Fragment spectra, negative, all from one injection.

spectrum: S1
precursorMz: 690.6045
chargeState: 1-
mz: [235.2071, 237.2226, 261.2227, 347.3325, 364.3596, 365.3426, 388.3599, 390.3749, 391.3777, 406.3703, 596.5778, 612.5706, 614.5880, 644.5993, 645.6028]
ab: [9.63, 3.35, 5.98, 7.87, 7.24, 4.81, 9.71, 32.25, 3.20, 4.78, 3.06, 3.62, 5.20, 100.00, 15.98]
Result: Ion formula C43H80NO5-; adduct and structure open. Eluted at 552 s. Energy setting: 28.

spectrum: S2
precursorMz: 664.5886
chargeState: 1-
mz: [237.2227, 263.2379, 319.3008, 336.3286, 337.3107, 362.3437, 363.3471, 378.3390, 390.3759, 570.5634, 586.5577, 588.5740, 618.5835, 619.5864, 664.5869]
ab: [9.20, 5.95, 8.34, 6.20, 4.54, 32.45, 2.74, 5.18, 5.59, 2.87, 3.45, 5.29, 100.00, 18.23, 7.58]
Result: Ion formula C41H78NO5-; adduct and structure open. Eluted at 552 s. Energy setting: 28.

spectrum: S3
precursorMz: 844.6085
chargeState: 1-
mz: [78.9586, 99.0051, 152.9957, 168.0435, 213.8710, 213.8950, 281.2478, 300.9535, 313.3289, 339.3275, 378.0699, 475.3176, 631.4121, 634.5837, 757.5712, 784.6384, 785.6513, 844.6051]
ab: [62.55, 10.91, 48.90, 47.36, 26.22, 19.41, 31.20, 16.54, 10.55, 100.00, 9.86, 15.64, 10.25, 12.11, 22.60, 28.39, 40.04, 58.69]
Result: Fragments are those of a phosphatidylserine. Mass fits PS 18:1_22:0, C46H88NO10P, as [M-H]-. Eluted at 553 s. Energy setting: 28.

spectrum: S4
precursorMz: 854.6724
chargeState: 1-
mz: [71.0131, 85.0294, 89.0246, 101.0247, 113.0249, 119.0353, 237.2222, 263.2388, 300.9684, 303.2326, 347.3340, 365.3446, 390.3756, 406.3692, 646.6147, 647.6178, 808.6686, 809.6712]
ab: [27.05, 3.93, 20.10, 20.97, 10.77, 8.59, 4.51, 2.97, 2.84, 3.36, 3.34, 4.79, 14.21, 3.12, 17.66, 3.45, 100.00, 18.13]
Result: Ion formula C49H92NO10-; adduct and structure open. Eluted at 553 s. Energy setting: 28.

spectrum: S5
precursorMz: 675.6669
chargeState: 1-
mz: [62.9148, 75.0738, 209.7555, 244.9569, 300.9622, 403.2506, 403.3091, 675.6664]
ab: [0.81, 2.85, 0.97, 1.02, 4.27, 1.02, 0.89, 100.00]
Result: Unassigned. Eluted at 554 s. Energy setting: 28.

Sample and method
Organism or sample type: Mus musculus
Instrument: Thermo Q Exactive HF hybrid Orbitrap
Run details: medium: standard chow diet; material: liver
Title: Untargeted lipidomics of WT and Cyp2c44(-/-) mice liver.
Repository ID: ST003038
